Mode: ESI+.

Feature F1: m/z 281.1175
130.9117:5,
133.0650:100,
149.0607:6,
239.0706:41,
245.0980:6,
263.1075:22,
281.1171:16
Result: The ion is C18H17O3+. Estimated probability 0.98. Observed at 4.2 min.
Annotated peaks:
281.1171: C18H17O3+ precursor
263.1075: C18H15O2+ loss of H2O
239.0706: C15H11O3+ loss of C3H6
149.0607: C9H9O2+
133.0650: C9H9O+

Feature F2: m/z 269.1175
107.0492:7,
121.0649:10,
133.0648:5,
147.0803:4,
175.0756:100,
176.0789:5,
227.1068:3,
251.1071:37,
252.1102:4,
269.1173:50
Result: The ion is C17H17O3+. Estimated probability 1.00. Observed at 4.0 min.
Annotated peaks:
269.1173: C17H17O3+ precursor
251.1071: C17H15O2+ loss of H2O
175.0756: C11H11O2+ loss of C6H6O
133.0648: C9H9O+
121.0649: C8H9O+
107.0492: C7H7O+

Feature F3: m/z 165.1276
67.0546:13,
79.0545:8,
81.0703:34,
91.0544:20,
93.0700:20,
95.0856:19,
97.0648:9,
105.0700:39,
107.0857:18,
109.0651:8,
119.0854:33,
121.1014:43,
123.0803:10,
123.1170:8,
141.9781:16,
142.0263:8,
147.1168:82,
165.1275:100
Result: The ion is C11H17O+. Estimated probability 1.00. Observed at 4.0 min.
Annotated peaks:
165.1275: C11H17O+ precursor
147.1168: C11H15+ loss of H2O
123.1170: C9H15+ loss of C2H2O
123.0803: C8H11O+ loss of C3H6
121.1014: C9H13+ loss of C2H4O
119.0854: C9H11+ loss of C2H6O
109.0651: C7H9O+ loss of C4H8
107.0857: C8H11+ loss of C3H6O
105.0700: C8H9+ loss of C3H8O
97.0648: C6H9O+ loss of C5H8
95.0856: C7H11+ loss of C4H6O
93.0700: C7H9+ loss of C4H8O
91.0544: C7H7+ loss of C4H10O
81.0703: C6H9+ loss of C5H8O
79.0545: C6H7+ loss of C5H10O
67.0546: C5H7+ loss of C6H10O

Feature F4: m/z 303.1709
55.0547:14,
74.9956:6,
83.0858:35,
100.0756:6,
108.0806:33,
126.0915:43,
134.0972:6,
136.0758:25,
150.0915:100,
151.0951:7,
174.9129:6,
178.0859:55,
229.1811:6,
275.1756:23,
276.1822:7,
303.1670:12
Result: The ion is C17H23N2O3+. Estimated probability 0.99. Observed at 3.6 min.
Annotated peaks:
275.1756: C16H23N2O2+ loss of CO
178.0859: C10H12NO2+
150.0915: C9H12NO+
136.0758: C8H10NO+
134.0972: C9H12N+
126.0915: C7H12NO+
108.0806: C7H10N+
100.0756: C5H10NO+
83.0858: C6H11+
55.0547: C4H7+

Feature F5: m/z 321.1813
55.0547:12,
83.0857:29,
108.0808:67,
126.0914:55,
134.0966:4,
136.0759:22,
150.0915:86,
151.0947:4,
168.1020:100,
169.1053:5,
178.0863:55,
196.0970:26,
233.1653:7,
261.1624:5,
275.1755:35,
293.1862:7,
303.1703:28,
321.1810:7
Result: C17H25N2O4+; most likely C17H24N2O4 as [M+H]+. No structure assigned. Estimated probability 0.92. Observed at 3.6 min.
Annotated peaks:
321.1810: C17H25N2O4+ precursor
303.1703: C17H23N2O3+ loss of H2O
293.1862: C16H25N2O3+ loss of CO
275.1755: C16H23N2O2+ loss of CH2O2
233.1653: C14H21N2O+ loss of C3H4O3
196.0970: C10H14NO3+
178.0863: C10H12NO2+
168.1020: C9H14NO2+
150.0915: C9H12NO+
136.0759: C8H10NO+
134.0966: C9H12N+
126.0914: C7H12NO+
108.0808: C7H10N+
83.0857: C6H11+
55.0547: C4H7+

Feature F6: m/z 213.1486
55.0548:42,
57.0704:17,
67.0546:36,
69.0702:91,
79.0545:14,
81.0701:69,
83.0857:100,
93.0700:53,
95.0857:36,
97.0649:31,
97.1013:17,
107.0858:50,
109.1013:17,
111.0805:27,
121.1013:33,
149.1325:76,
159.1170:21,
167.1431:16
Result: [M+H-H2O]+ of Dodecanedioic acid (C12H22O4); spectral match. O=C(O)CCCCCCCCCCC(=O)O Branching and double-bond position are not determined by this spectrum. Observed at 4.5 min.
Annotated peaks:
167.1431: C11H19O+ loss of CH2O2
159.1170: C12H15+ loss of 3 H2O
149.1325: C11H17+ loss of CH2O2 + H2O
121.1013: C9H13+ loss of C3H8O3
111.0805: C7H11O+
109.1013: C8H13+
107.0858: C8H11+
97.1013: C7H13+
97.0649: C6H9O+
95.0857: C7H11+
93.0700: C7H9+
83.0857: C6H11+
81.0701: C6H9+
79.0545: C6H7+
69.0702: C5H9+
67.0546: C5H7+
57.0704: C4H9+
55.0548: C4H7+

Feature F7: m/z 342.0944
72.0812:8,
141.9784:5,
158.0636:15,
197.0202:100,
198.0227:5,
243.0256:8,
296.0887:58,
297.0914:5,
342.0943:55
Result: C14H20N3O3S2+; most likely C14H19N3O3S2 as [M+H]+. No structure assigned. Estimated probability 0.97. Observed at 4.3 min.
Chance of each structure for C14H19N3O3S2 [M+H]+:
CCc1nc(C2=NC(C(=O)NC(C(=O)O)C(C)C)CS2)cs1 (in silico): 11%
something else: 89%
Annotated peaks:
342.0943: C14H20N3O3S2+ precursor
296.0887: C13H18N3OS2+ loss of CH2O2
243.0256: C9H11N2O2S2+ loss of C5H9NO
197.0202: C8H9N2S2+
158.0636: C7H12NOS+
141.9784: C5H4NS2+
72.0812: C4H10N+

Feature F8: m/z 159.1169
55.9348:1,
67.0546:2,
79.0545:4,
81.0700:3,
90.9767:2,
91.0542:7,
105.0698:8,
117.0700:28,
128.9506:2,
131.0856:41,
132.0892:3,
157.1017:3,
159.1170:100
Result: The ion is C12H15+. Estimated probability 1.00. Observed at 4.5 min.
Annotated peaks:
159.1170: C12H15+ precursor
131.0856: C10H11+ loss of C2H4
117.0700: C9H9+ loss of C3H6
105.0698: C8H9+ loss of C4H6
91.0542: C7H7+ loss of C5H8
81.0700: C6H9+ loss of C6H6
79.0545: C6H7+ loss of C6H8
67.0546: C5H7+ loss of C7H8

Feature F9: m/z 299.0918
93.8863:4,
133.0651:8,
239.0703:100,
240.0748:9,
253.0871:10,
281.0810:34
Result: The ion is C17H15O5+. Estimated probability 1.00. Observed at 4.2 min.
Annotated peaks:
281.0810: C17H13O4+ loss of H2O
253.0871: C16H13O3+ loss of CH2O2
239.0703: C15H11O3+ loss of C2H4O2
133.0651: C9H9O+

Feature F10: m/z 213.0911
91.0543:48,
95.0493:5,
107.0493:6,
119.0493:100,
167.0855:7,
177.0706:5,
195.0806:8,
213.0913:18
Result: The ion is C14H13O2+. Class: Stilbenes. Estimated probability 1.00. Observed at 3.6 min.
Annotated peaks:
213.0913: C14H13O2+ precursor
195.0806: C14H11O+ loss of H2O
177.0706: C14H9+ loss of 2 H2O
167.0855: C13H11+ loss of CH2O2
119.0493: C8H7O+ loss of C6H6O
107.0493: C7H7O+
95.0493: C6H7O+
91.0543: C7H7+

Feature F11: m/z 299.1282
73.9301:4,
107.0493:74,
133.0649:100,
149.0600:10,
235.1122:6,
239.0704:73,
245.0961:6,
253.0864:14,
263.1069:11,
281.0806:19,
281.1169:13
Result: Formula C18H18O4, ion [M+H]+. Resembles Enterolactone (O=C1OCC(Cc2cccc(O)c2)C1Cc1cccc(O)c1) but not peak for peak; possibly an isomer. Observed at 4.2 min.
Annotated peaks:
281.1169: C18H17O3+ loss of H2O
263.1069: C18H15O2+ loss of 2 H2O
245.0961: C18H13O+ loss of 3 H2O
235.1122: C17H15O+ loss of CH2O2 + H2O
149.0600: C9H9O2+
133.0649: C9H9O+
107.0493: C7H7O+

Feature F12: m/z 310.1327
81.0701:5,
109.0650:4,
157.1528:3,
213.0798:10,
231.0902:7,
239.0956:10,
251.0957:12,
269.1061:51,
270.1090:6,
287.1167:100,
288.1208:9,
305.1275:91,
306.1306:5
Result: Unassigned. Observed at 4.5 min.

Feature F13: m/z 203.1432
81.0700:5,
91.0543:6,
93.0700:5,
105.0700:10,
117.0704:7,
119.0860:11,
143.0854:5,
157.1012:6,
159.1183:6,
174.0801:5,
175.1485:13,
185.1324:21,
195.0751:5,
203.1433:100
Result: The ion is C14H19O+. Estimated probability 1.00. Observed at 3.8 min.
Annotated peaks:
203.1433: C14H19O+ precursor
185.1324: C14H17+ loss of H2O
175.1485: C13H19+ loss of CO
157.1012: C12H13+ loss of C2H6O
143.0854: C11H11+ loss of C3H8O
119.0860: C9H11+ loss of C5H8O
117.0704: C9H9+ loss of C5H10O
105.0700: C8H9+ loss of C6H10O
93.0700: C7H9+
91.0543: C7H7+
81.0700: C6H9+

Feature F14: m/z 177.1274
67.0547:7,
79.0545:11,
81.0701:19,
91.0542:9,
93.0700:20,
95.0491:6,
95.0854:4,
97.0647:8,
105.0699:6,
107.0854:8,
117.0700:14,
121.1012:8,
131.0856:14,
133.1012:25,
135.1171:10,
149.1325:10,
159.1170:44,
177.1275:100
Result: The ion is C12H17O+. Estimated probability 1.00. Observed at 4.5 min.
Annotated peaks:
177.1275: C12H17O+ precursor
159.1170: C12H15+ loss of H2O
149.1325: C11H17+ loss of CO
135.1171: C10H15+ loss of C2H2O
133.1012: C10H13+ loss of C2H4O
131.0856: C10H11+ loss of C2H6O
121.1012: C9H13+ loss of C3H4O
117.0700: C9H9+ loss of C3H8O
107.0854: C8H11+ loss of C4H6O
105.0699: C8H9+ loss of C4H8O
97.0647: C6H9O+ loss of C6H8
95.0854: C7H11+ loss of C5H6O
95.0491: C6H7O+ loss of C6H10
93.0700: C7H9+ loss of C5H8O
91.0542: C7H7+ loss of C5H10O
81.0701: C6H9+ loss of C6H8O
79.0545: C6H7+ loss of C6H10O
67.0547: C5H7+

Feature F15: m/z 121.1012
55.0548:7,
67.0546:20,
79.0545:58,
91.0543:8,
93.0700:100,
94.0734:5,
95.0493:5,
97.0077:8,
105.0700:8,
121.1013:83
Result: The ion is C9H13+. May be an in-source fragment. Estimated probability 1.00. Observed at 3.7 min.
Annotated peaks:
121.1013: C9H13+ precursor
105.0700: C8H9+ loss of CH4
93.0700: C7H9+ loss of C2H4
91.0543: C7H7+ loss of C2H6
79.0545: C6H7+ loss of C3H6
67.0546: C5H7+ loss of C4H6
55.0548: C4H7+ loss of C5H6

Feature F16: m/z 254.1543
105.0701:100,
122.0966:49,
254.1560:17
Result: C17H20NO+; most likely C17H19NO as [M+H]+. No structure assigned. Estimated probability 0.92. Observed at 5.0 min.
Chance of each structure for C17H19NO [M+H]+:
3-phenyl-N-(2-phenylethyl)propanamide, O=C(CCc1ccccc1)NCCc1ccccc1: 43%
2-(4-methylphenyl)-N-(2-phenylethyl)acetamide, Cc1ccc(CC(=O)NCCc2ccccc2)cc1: 4%
N-(2,3-dimethylphenyl)-3-phenylpropanamide, Cc1cccc(NC(=O)CCc2ccccc2)c1C: 3%
2-(3-methylphenyl)-N-(2-phenylethyl)acetamide, Cc1cccc(CC(=O)NCCc2ccccc2)c1: 3%
something else: 47%
Annotated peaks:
254.1560: C17H20NO+ precursor
122.0966: C8H12N+
105.0701: C8H9+

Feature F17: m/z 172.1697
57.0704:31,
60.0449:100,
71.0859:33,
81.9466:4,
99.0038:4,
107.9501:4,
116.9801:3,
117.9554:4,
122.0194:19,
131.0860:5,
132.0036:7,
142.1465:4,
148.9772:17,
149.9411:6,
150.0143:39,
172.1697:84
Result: C10H22NO+; most likely C10H21NO as [M+H]+. No structure assigned. Estimated probability 0.98. Observed at 4.6 min.
Chance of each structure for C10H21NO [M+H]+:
N-octan-3-ylacetamide, CCCCCC(CC)NC(C)=O: 10%
something else: 90%
Annotated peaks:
172.1697: C10H22NO+ precursor
71.0859: C5H11+
60.0449: C2H6NO+
57.0704: C4H9+

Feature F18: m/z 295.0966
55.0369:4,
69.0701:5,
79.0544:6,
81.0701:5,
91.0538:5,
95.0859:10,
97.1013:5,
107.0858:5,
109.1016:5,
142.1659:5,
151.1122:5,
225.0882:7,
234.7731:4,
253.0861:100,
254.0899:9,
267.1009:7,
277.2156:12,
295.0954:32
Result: The ion is C18H15O4+. Estimated probability 0.96. Observed at 4.4 min.
Annotated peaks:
295.0954: C18H15O4+ precursor
267.1009: C17H15O3+ loss of CO
253.0861: C16H13O3+ loss of C2H2O
91.0538: C7H7+
81.0701: C6H9+
79.0544: C6H7+

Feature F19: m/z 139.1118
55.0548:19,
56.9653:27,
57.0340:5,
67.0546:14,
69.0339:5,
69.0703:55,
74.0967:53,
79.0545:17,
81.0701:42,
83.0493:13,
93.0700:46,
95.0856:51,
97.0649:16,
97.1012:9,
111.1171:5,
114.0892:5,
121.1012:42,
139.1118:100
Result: The ion is C9H15O+. Estimated probability 1.00. Observed at 3.7 min.
Chance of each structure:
Trans,cis-2,6-Nonadienal, CCC=CCCC=CC=O as [M+H]+: 10%
4-Hydroxynonenal, CCCCCC(O)C=CC=O as [M+H-H2O]+: 5%
2-prop-2-enylcyclohexan-1-one, C=CCC1CCCCC1=O as [M+H]+: 3%
something else: 82%
Annotated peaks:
139.1118: C9H15O+ precursor
121.1012: C9H13+ loss of H2O
111.1171: C8H15+ loss of CO
97.1012: C7H13+ loss of C2H2O
97.0649: C6H9O+ loss of C3H6
95.0856: C7H11+ loss of C2H4O
93.0700: C7H9+ loss of C2H6O
83.0493: C5H7O+ loss of C4H8
81.0701: C6H9+ loss of C3H6O
79.0545: C6H7+ loss of C3H8O
69.0703: C5H9+ loss of C4H6O
69.0339: C4H5O+ loss of C5H10
67.0546: C5H7+ loss of C4H8O
57.0340: C3H5O+ loss of C6H10
55.0548: C4H7+ loss of C5H8O

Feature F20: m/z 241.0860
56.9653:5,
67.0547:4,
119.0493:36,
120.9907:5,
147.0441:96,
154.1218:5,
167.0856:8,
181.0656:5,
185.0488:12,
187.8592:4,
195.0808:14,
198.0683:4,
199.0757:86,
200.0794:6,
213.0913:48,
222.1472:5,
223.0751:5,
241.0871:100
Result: The ion is C15H13O3+. Estimated probability 1.00. Observed at 3.6 min.
Annotated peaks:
241.0871: C15H13O3+ precursor
223.0751: C15H11O2+ loss of H2O
213.0913: C14H13O2+ loss of CO
199.0757: C13H11O2+ loss of C2H2O
195.0808: C14H11O+ loss of CH2O2
181.0656: C13H9O+ loss of C2H4O2
167.0856: C13H11+ loss of C2H2O3
147.0441: C9H7O2+ loss of C6H6O
119.0493: C8H7O+
67.0547: C5H7+

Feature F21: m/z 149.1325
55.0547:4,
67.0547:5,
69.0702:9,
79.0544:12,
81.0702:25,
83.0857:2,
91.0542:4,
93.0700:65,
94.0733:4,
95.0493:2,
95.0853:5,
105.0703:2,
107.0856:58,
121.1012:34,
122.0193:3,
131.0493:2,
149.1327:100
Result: The ion is C11H17+. Estimated probability 1.00. Observed at 4.4 min.
Annotated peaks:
149.1327: C11H17+ precursor
121.1012: C9H13+ loss of C2H4
107.0856: C8H11+ loss of C3H6
95.0853: C7H11+ loss of C4H6
93.0700: C7H9+ loss of C4H8
91.0542: C7H7+ loss of C4H10
81.0702: C6H9+ loss of C5H8
79.0544: C6H7+ loss of C5H10
69.0702: C5H9+ loss of C6H8
67.0547: C5H7+ loss of C6H10
55.0547: C4H7+ loss of C7H10

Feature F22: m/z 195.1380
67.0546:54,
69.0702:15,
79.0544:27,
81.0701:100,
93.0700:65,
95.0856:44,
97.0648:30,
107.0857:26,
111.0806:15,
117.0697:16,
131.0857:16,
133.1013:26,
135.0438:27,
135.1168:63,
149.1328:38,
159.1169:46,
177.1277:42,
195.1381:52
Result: The ion is C12H19O2+. Estimated probability 1.00. Observed at 4.5 min.
Annotated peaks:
195.1381: C12H19O2+ precursor
177.1277: C12H17O+ loss of H2O
159.1169: C12H15+ loss of 2 H2O
149.1328: C11H17+ loss of CH2O2
135.1168: C10H15+ loss of C2H4O2
133.1013: C10H13+ loss of C2H6O2
131.0857: C10H11+ loss of C2H8O2
117.0697: C9H9+ loss of C3H10O2
111.0806: C7H11O+ loss of C5H8O
107.0857: C8H11+ loss of C4H8O2
97.0648: C6H9O+ loss of C6H10O
95.0856: C7H11+
93.0700: C7H9+
81.0701: C6H9+
79.0544: C6H7+
69.0702: C5H9+
67.0546: C5H7+

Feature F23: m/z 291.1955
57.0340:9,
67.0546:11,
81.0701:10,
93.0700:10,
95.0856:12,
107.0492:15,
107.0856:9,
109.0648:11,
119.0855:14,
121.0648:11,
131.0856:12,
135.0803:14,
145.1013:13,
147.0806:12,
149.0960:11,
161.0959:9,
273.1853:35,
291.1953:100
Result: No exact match. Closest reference: FA 18:2;O3 ([M+H-2H2O]+ 293.2111), shifted by -2.0157 (-H2). 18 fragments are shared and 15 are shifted. Ion formula C18H27O3+. Treat the relationship as a lead only. Observed at 3.6 min.
Annotated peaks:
291.1953: C18H27O3+ precursor
273.1853: C18H25O2+ loss of H2O
161.0959: C11H13O+
149.0960: C10H13O+
147.0806: C10H11O+
145.1013: C11H13+
135.0803: C9H11O+
131.0856: C10H11+
121.0648: C8H9O+
119.0855: C9H11+
109.0648: C7H9O+
107.0856: C8H11+
107.0492: C7H7O+
95.0856: C7H11+
93.0700: C7H9+
81.0701: C6H9+
67.0546: C5H7+

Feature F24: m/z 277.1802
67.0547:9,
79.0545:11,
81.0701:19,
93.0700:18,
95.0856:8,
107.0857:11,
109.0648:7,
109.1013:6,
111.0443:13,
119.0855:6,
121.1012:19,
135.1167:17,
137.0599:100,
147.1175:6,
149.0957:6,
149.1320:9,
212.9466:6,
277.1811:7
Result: The ion is C17H25O3+. Estimated probability 1.00. Observed at 5.0 min.
Annotated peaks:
277.1811: C17H25O3+ precursor
149.1320: C11H17+
149.0957: C10H13O+
147.1175: C11H15+
137.0599: C8H9O2+
135.1167: C10H15+
121.1012: C9H13+
119.0855: C9H11+
111.0443: C6H7O2+
109.1013: C8H13+
109.0648: C7H9O+
107.0857: C8H11+
95.0856: C7H11+
93.0700: C7H9+
81.0701: C6H9+
79.0545: C6H7+
67.0547: C5H7+

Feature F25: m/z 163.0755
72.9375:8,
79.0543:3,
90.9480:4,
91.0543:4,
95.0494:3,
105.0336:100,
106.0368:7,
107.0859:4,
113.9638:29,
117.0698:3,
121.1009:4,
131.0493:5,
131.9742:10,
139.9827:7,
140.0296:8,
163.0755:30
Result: The ion is C10H11O2+. Estimated probability 0.92. Observed at 4.2 min.
Chance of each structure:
Benzoylacetone, CC(=O)CC(=O)c1ccccc1 as [M+H]+: 30%
Allyl benzoate, C=CCOC(=O)c1ccccc1 as [M+H]+: 6%
2-hydroxypropyl benzoate, CC(O)COC(=O)c1ccccc1 as [M+H-H2O]+: 5%
3-hydroxypropyl benzoate, O=C(OCCCO)c1ccccc1 as [M+H-H2O]+: 3%
something else: 56%
Annotated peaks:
163.0755: C10H11O2+ precursor
131.0493: C9H7O+ loss of CH4O
107.0859: C8H11+ loss of C2O2
105.0336: C7H5O+ loss of C3H6O
91.0543: C7H7+ loss of C3H4O2

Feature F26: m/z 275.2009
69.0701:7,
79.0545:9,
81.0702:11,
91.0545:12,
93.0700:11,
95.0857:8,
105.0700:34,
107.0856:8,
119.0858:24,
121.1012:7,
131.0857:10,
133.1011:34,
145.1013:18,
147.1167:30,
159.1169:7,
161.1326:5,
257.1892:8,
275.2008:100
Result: The ion is C18H27O2+. Estimated probability 1.00. Observed at 3.9 min.
Annotated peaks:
275.2008: C18H27O2+ precursor
161.1326: C12H17+
159.1169: C12H15+
147.1167: C11H15+
145.1013: C11H13+
133.1011: C10H13+
131.0857: C10H11+
121.1012: C9H13+
119.0858: C9H11+
107.0856: C8H11+
105.0700: C8H9+
95.0857: C7H11+
93.0700: C7H9+
91.0545: C7H7+
81.0702: C6H9+
79.0545: C6H7+
69.0701: C5H9+

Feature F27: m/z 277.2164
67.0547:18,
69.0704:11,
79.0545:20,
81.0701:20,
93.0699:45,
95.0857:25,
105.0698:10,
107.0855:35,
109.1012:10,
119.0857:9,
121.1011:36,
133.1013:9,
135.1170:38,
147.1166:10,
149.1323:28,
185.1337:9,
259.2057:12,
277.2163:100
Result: The ion is C18H29O2+. Estimated probability 1.00. Observed at 3.8 min.
Annotated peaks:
277.2163: C18H29O2+ precursor
259.2057: C18H27O+ loss of H2O
149.1323: C11H17+
147.1166: C11H15+
135.1170: C10H15+
133.1013: C10H13+
121.1011: C9H13+
119.0857: C9H11+
109.1012: C8H13+
107.0855: C8H11+
105.0698: C8H9+
95.0857: C7H11+
93.0699: C7H9+
81.0701: C6H9+
79.0545: C6H7+
69.0704: C5H9+
67.0547: C5H7+

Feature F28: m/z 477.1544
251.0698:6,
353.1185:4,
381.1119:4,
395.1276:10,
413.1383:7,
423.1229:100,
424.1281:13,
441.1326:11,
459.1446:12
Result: C27H25O8+; most likely C27H24O8 as [M+H]+. No structure assigned. Estimated probability 0.90. Observed at 3.6 min.
Annotated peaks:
459.1446: C27H23O7+ loss of H2O
441.1326: C27H21O6+ loss of 2 H2O
423.1229: C27H19O5+ loss of 3 H2O
413.1383: C26H21O5+ loss of CH2O2 + H2O
395.1276: C26H19O4+ loss of CH6O4
381.1119: C25H17O4+ loss of C2H8O4
251.0698: C16H11O3+

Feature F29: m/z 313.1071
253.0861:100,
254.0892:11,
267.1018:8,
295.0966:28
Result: The ion is C18H17O5+. Estimated probability 1.00. Observed at 4.4 min.
Annotated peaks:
295.0966: C18H15O4+ loss of H2O
267.1018: C17H15O3+ loss of CH2O2
253.0861: C16H13O3+ loss of C2H4O2

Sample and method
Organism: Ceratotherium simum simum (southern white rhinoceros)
Instrument: Q Exactive
Preparation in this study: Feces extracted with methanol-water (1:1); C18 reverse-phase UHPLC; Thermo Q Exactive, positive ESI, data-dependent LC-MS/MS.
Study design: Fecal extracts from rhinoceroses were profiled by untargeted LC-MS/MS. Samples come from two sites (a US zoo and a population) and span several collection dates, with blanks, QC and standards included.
Health: healthy
Setting: zoo
Extract: methanol-water (1:1)
Latitude and longitude as deposited: 32.88 N, 117.23 W
Material: feces
Sex: female
Method: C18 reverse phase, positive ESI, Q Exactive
Dataset: SD Zoo - Rhino fecal samples 2019
Tags: Rhino, fecal
